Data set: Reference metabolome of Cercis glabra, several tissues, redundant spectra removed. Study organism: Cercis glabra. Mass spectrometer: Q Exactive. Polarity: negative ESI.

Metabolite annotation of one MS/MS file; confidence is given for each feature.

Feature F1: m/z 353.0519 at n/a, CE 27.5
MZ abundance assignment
59.014 44 C2H3O2-
61.988 16
67.019 5 C4H3O-
71.014 3
72.993 5 C2HO3-
73.030 3
83.014 5 C4H3O2-
85.030 24 C4H5O2-
99.009 1
101.025 5 C4H5O3-
111.009 100 C5H3O3-
113.025 1
117.019 1
129.020 6 C5H5O4-
135.045 10 C8H7O2-
154.999 12
173.009 20 C6H5O6- (loss of C9H8O4)
179.034 3
191.020 12 C6H7O7- (loss of C9H6O3)
293.159 4
ID: Composition C15H13O10-; not identified further. Likely class: Carboxylic acids and derivatives.

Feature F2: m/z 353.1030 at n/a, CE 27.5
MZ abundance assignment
59.014 2
85.030 3
108.022 7
111.009 16 C5H3O3-
117.035 3
123.045 7 C7H7O2-
131.158 3
133.030 4
134.037 100 C8H6O2-•
145.029 3
149.061 88 C9H9O2-
161.024 4
163.040 7 C9H7O3- (loss of C11H10O3)
173.025 8
177.020 36 C9H5O4- (loss of C11H12O2)
189.019 4
191.056 4
196.767 3
201.020 40
323.057 15 C18H11O6- (loss of C2H6)
353.103 47 C20H17O6- precursor
ID: C20H17O6-; most likely C20H18O6 as [M-H]-. No structure assigned.
Chance of each structure for C20H18O6 [M-H]-: COc1cc(C2CC(=O)c3c(O)cc4c(c3O2)C=CC(C)O4)ccc1O, p=7% | COc1cc(C=CC(=O)C(C=O)=Cc2ccc(O)c(OC)c2)ccc1O, p=6% | COc1ccc(C=CC(=O)c2c(O)cc3occc3c2OC)c(OC)c1, p=4% | COc1cc(C2CC(=O)c3c(cc4c(c3O)C=CCCO4)O2)ccc1O (in silico), p=4% | 1,6-bis(4-hydroxy-3-methoxyphenyl)hexa-1,5-diene-3,4-dione, COc1cc(C=CC(=O)C(=O)C=Cc2ccc(O)c(OC)c2)ccc1O, p=3% | other, p=76%

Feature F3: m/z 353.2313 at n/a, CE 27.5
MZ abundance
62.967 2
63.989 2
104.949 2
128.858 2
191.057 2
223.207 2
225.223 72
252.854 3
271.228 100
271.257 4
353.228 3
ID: Unknown.

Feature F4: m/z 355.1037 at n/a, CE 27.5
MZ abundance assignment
121.030 1
134.037 100 C8H6O2-•
137.025 10 C7H5O3-
139.040 3
149.061 22 C9H9O2-
160.016 3
175.040 3
178.027 45 C9H6O4-•
193.051 90 C10H9O4- (loss of C6H10O5)
ID: [M-H]- of C16H20O9: Feruloyl Hexoside, COc1cc(C=CC(=O)OC2OC(CO)C(O)C(O)C2O)ccc1O, or an isomer much like it. Likely class: Cinnamic acids and derivatives.
Chance of each structure for C16H20O9 [M-H]-: Feruloyl Hexoside, COc1cc(C=CC(=O)OC2OC(CO)C(O)C(O)C2O)ccc1O, p=41% | other, p=59%

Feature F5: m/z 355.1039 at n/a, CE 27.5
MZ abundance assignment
57.035 1
59.014 13 C2H3O2-
71.014 6 C3H3O2-
85.030 3
89.024 3
92.108 1
101.025 2
113.024 2
125.024 10 C6H5O3-
132.022 22
134.037 13 C8H6O2-•
147.045 1
149.061 3
151.040 2
160.017 100
161.023 3
175.040 94 C10H7O3- (loss of C6H12O6)
176.046 1
191.071 1
193.051 12 C10H9O4- (loss of C6H10O5)
202.027 1
217.050 3
235.062 3
295.083 1
355.105 5 C16H19O9- precursor
ID: C16H19O9-; most likely C16H20O9 as [M-H]-. No structure assigned. Likely class: Cinnamic acids and derivatives.
Chance of each structure for C16H20O9 [M-H]-: COc1cc(C=CC(=O)OC2C(O)OC(CO)C(O)C2O)ccc1O, p=47% | HY-N2723, COc1cc(C=CC(=O)OCC2OC(O)C(O)C(O)C2O)ccc1O, p=4% | Feruloyl Hexoside, COc1cc(C=CC(=O)OC2OC(CO)C(O)C(O)C2O)ccc1O, p=4% | other, p=45%

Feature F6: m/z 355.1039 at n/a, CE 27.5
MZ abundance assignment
59.014 14 C2H3O2-
71.014 4 C3H3O2-
89.025 4
101.024 1
119.035 1
132.022 22
134.037 11 C8H6O2-•
149.061 2
160.017 100
175.040 91 C10H7O3- (loss of C6H12O6)
176.047 1
191.070 1
193.051 10 C10H9O4- (loss of C6H10O5)
217.051 4
235.061 1
295.082 1
355.105 6 C16H19O9- precursor
ID: C16H19O9-; most likely C16H20O9 as [M-H]-. No structure assigned. Likely class: Cinnamic acids and derivatives.
Chance of each structure for C16H20O9 [M-H]-: COc1cc(C=CC(=O)OC2C(O)OC(CO)C(O)C2O)ccc1O, p=47% | HY-N2723, COc1cc(C=CC(=O)OCC2OC(O)C(O)C(O)C2O)ccc1O, p=4% | Feruloyl Hexoside, COc1cc(C=CC(=O)OC2OC(CO)C(O)C(O)C2O)ccc1O, p=4% | other, p=45%

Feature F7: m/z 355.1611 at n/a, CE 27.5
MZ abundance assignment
55.019 2
57.035 4 C3H5O-
59.014 100 C2H3O2-
61.988 1
71.014 34 C3H3O2-
72.975 1
72.993 4 C2HO3-
73.030 7 C3H5O2-
75.009 1
83.014 5 C4H3O2-
85.030 19 C4H5O2-
87.009 1
89.024 18 C3H5O3-
95.014 2
96.960 5
99.009 1
101.024 25 C4H5O3-
103.004 2
103.040 11 C4H7O3-
109.030 1
111.009 2
113.025 11 C5H5O3-
119.035 8 C4H7O4-
125.024 1
129.020 1
133.087 6 C6H13O3-
147.066 1
159.030 2
161.046 16 C6H9O5- (loss of C8H18O5)
179.056 1
209.030 1
295.140 58 C12H23O8- (loss of C2H4O2)
340.186 1
ID: Composition C14H27O10-; not identified further.

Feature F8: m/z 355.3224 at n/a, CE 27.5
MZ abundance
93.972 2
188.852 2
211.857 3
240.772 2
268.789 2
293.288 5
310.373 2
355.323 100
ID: Unknown.

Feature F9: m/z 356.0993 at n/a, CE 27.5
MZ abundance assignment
59.014 3
71.014 1
106.066 100 C7H8N-
113.025 1
118.066 4 C8H8N-
150.056 52 C8H8NO2-
164.072 11 C9H10NO2- (loss of C6H8O7)
192.067 4 C10H10NO3- (loss of C5H8O6)
194.046 6 C9H8NO4- (loss of C6H10O5)
356.100 5 C15H18NO9- precursor
ID: C15H18NO9-; most likely C15H19NO9 as [M-H]-. No structure assigned.

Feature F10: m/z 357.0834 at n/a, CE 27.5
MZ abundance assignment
57.035 8 C3H5O-
59.014 11 C2H3O2-
71.014 6 C3H3O2-
81.035 3
83.014 9 C4H3O2-
85.030 2
89.025 2
93.034 8 C6H5O-
96.960 2
101.025 3
108.022 5
109.030 2
113.024 2
121.030 2
123.045 32 C7H7O2-
125.024 100 C6H5O3-
135.045 26 C8H7O2-
137.024 13 C7H5O3-
139.040 2
149.024 12 C8H5O3-
149.061 3
150.069 60 C9H10O2-•
151.003 2
151.040 5 C8H7O3-
161.045 1
163.041 2
167.035 56 C8H7O4- (loss of C7H10O6)
177.019 2
191.036 10 C10H7O4- (loss of C5H10O6)
195.030 10 C9H7O5- (loss of C6H10O5)
195.067 2
205.088 1
267.088 2
287.079 3
329.089 2
357.083 13 C15H17O10- precursor
ID: C15H17O10-; most likely C15H18O10 as [M-H]-. No structure assigned.

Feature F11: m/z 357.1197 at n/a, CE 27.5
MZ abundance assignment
59.014 9 C2H3O2-
81.034 7 C5H5O-
83.014 1 C4H3O2-
109.066 5 C7H9O-
111.045 7 C6H7O2-
122.038 2
125.025 11 C6H5O3-
151.004 2
151.077 46 C9H11O2-
195.067 100 C10H11O4- (loss of C6H10O5)
ID: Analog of Phloracetophenone 4'-O-glucoside (CC(=O)c1c(O)cc(OC2OC(CO)C(O)C(O)C2O)cc1O); mass difference +28.0313, +C2H4. (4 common, 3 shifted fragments) That gives C16H22O9 ([M-H]-). The scaffold is a hypothesis.

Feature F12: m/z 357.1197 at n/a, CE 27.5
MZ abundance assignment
55.019 2
59.014 51 C2H3O2-
71.014 21 C3H3O2-
72.993 2
83.014 2
89.025 21 C3H5O3-
101.024 9 C4H5O3-
113.025 4 C5H5O3-
119.035 7 C4H7O4-
134.038 3
161.024 2
162.032 100 C9H6O3-•
163.040 3
177.056 97 C10H9O3- (loss of C6H12O6)
190.240 2
ID: C16H21O9-; most likely C16H22O9 as [M-H]-. No structure assigned.

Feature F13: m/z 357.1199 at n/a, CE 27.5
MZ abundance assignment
55.019 5 C3H3O-
57.035 8 C3H5O-
58.006 8
59.014 30 C2H3O2-
61.988 4
71.014 55 C3H3O2-
73.029 17 C3H5O2-
83.014 11 C4H3O2-
85.030 32 C4H5O2-
95.014 8 C5H3O2-
99.009 10 C4H3O3-
99.046 7 C5H7O2-
101.025 32 C4H5O3-
108.022 3
109.030 7
113.025 23 C5H5O3-
123.045 25 C7H7O2-
135.045 4
136.053 29 C8H8O2-•
137.061 16
149.061 8 C9H9O2-
150.069 67 C9H10O2-•
151.077 100 C9H11O2-
152.011 4
161.046 27 C6H9O5- (loss of C10H12O4)
163.040 5
165.056 26
195.030 11
195.050 4
195.067 10 C10H11O4- (loss of C6H10O5)
205.087 4
209.082 4
237.056 3
237.077 4
267.088 25
357.120 9 C16H21O9- precursor
ID: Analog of Phenylacetic acid + 2O, O-Hex (O=C(O)Cc1cc(O)ccc1OC1OC(CO)C(O)C(O)C1O); mass difference +28.0313, +C2H4. 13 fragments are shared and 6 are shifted. Ion C16H21O9-, neutral C16H22O9. The formula is firmer than the structure.

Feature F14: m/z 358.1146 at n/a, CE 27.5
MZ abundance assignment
59.014 4 C2H3O2-
108.082 100 C7H10N-
120.082 2
132.082 1
148.077 2
152.072 53 C8H10NO2-
166.088 13 C9H12NO2- (loss of C6H8O7)
176.071 1
194.083 4 C10H12NO3- (loss of C5H8O6)
196.062 31 C9H10NO4- (loss of C6H10O5)
238.072 5 C11H12NO5- (loss of C4H8O4)
298.094 3
358.116 5 C15H20NO9- precursor
ID: C15H20NO9-; most likely C15H21NO9 as [M-H]-. No structure assigned.

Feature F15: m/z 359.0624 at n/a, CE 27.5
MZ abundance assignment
57.035 4 C3H5O-
59.014 6 C2H3O2-
65.003 3
68.998 4 C3HO2-
71.014 3
81.035 3
83.014 21 C4H3O2-
85.030 2
89.024 1
92.101 1
93.035 23 C6H5O-
95.014 2
96.960 5
101.025 2
107.014 5
109.030 12 C6H5O2-
111.009 4 C5H3O3-
113.025 2
123.009 9
123.045 6 C7H7O2-
125.024 50 C6H5O3-
135.045 45 C8H7O2-
137.024 26 C7H5O3-
138.032 7
149.025 4
151.004 24
153.019 100 C7H5O4-
153.055 7 C8H9O3-
166.999 1
167.035 3
178.998 5
182.022 4
195.030 3
197.046 12 C9H9O5- (loss of C5H6O6)
315.071 7 C13H15O9- (loss of CO2)
359.061 11 C14H15O11- precursor
ID: C14H15O11-; most likely C14H16O11 as [M-H]-. No structure assigned.
Chance of each structure for C14H16O11 [M-H]-: O=C(O)C(=O)c1c(O)cc(OC2OC(CO)C(O)C(O)C2O)cc1O (in silico), p=9% | O=C(O)C(=O)c1c(O)cc(O)cc1OC1OC(CO)C(O)C(O)C1O (in silico), p=4% | other, p=87%

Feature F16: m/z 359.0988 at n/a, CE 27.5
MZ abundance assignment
59.014 14 C2H3O2-
71.014 3
85.030 2
93.035 4
95.014 6 C5H3O2-
96.961 1
101.024 1
123.009 80
137.024 11 C7H5O3-
137.061 6 C8H9O2-
138.032 97 C7H6O3-•
151.040 1
153.056 28 C8H9O3-
166.999 20
182.022 62 C8H6O5-•
197.046 100 C9H9O5- (loss of C6H10O5)
359.099 2 C15H19O10- precursor
ID: C15H19O10-; most likely C15H20O10 as [M-H]-. No structure assigned.

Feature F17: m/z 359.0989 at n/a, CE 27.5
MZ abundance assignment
71.014 1
71.050 1
85.030 1
92.102 1
95.014 5 C5H3O2-
99.045 7 C5H7O2-
115.040 4 C5H7O3-
117.056 4 C5H9O3-
123.009 76
136.053 4
137.025 2
138.032 94 C7H6O3-•
153.056 29 C8H9O3-
161.082 36 C7H13O4- (loss of C8H6O6)
166.999 21
182.022 64 C8H6O5-•
197.046 100 C9H9O5- (loss of C6H10O5)
359.099 2 C15H19O10- precursor
ID: C15H19O10-; most likely C15H20O10 as [M-H]-. No structure assigned. Likely class: Tannins.

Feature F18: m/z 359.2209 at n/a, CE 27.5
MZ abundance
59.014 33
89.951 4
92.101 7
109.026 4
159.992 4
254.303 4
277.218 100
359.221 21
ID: Unknown.
